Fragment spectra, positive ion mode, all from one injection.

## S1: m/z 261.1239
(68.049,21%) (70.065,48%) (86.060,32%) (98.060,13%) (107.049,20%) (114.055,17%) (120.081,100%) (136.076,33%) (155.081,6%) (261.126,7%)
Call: The ion is C14H17N2O3+. Class: Carboxylic acids and derivatives. Retention time: 33 s.
Peaks: 68.049 C4H6N+; 70.065 C4H8N+; 86.060 C4H8NO+; 98.060 C5H8NO+; 107.049 C7H7O+; 114.055 C5H8NO2+; 120.081 C8H10N+; 136.076 C8H10NO+; 155.081 C7H11N2O2+; 261.126 precursor

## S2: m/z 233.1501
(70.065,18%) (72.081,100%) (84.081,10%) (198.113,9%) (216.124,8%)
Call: The ion is C10H21N2O4+. Retention time: 41 s.
Peaks: 70.065 C4H8N+; 72.081 C4H10N+; 84.081 C5H10N+; 198.113 C10H16NO3+; 216.124 C10H18NO4+
Chance of each structure for C10H22N2O5 [M+H-H2O]+: NCCCCNC1C(O)OC(CO)C(O)C1O (in silico): 0.09; NCCCCNCC(=O)C(O)C(O)C(O)CO (in silico): 0.04; none of these: 0.87

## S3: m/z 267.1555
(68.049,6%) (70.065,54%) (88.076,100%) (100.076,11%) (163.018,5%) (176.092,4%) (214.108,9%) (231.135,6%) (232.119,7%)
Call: Ion C10H23N2O6+, likely [M+H]+ of C10H22N2O6; structure open. Class: Organooxygen compounds. Retention time: 42 s.
Peaks: 68.049 C4H6N+; 70.065 C4H8N+; 88.076 C4H10NO+; 100.076 C5H10NO+; 176.092 C7H14NO4+; 214.108 C10H16NO4+; 231.135 C10H19N2O4+; 232.119 C10H18NO5+

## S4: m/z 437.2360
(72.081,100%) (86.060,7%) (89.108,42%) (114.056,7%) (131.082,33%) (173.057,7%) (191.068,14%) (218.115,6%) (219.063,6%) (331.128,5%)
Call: Ion C16H33N6O8+, likely [M+H]+ of C16H32N6O8; structure open. Retention time: 42 s.
Peaks: 72.081 C4H10N+; 86.060 C4H8NO+; 89.108 C4H13N2+; 114.056 C5H8NO2+; 131.082 C5H11N2O2+; 173.057 C7H5N6+; 191.068 C7H7N6O+; 219.063 C8H7N6O2+

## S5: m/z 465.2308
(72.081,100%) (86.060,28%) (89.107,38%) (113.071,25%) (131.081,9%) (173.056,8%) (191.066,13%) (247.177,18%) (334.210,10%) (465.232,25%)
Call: Ion C17H33N6O9+, likely [M+H]+ of C17H32N6O9; structure open. Class: Carboxylic acids and derivatives. Retention time: 43 s.
Peaks: 72.081 C4H10N+; 86.060 C4H8NO+; 89.107 C4H13N2+; 113.071 C5H9N2O+; 131.081 C5H11N2O2+; 465.232 precursor
Chance of each structure for C17H32N6O9 [M+H]+: NCCCCNC(=O)C(CCCN(O)C=O)NC(=O)C(CO)NC(=O)C(N)C(O)C(=O)O (in silico): 0.17; none of these: 0.83

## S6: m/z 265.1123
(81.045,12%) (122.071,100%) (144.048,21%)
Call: The ion is C12H17N4OS+. Class: Diazines. Retention time: 44 s.
Peaks: 81.045 C4H5N2+; 122.071 C6H8N3+; 144.048 C6H10NOS+

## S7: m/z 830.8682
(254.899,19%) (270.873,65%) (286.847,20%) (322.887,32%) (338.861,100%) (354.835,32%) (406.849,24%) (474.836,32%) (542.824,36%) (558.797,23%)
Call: No annotation. Retention time: 46 s.

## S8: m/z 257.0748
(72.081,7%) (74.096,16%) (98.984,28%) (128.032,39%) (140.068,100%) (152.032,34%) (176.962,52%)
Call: Ion C8H14N2NaO6+, likely [M+Na]+ of C8H14N2O6; structure open. Class: Carboxylic acids and derivatives. Another ion of the same compound would help confirm this. Retention time: 49 s.
Peaks: 72.081 C4H10N+; 74.096 C4H12N+; 128.032 C3H7NNaO3+; 140.068 C5H11NNaO2+; 152.032 C5H7NNaO3+

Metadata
Sample origin: Burkholderia
Acquired on: Orbitrap ID-X
Preparation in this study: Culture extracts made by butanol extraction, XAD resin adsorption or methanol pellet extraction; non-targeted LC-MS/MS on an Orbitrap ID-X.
Method: Orbitrap ID-X LC-MS/MS
Extract: methanol pellet extraction
Study: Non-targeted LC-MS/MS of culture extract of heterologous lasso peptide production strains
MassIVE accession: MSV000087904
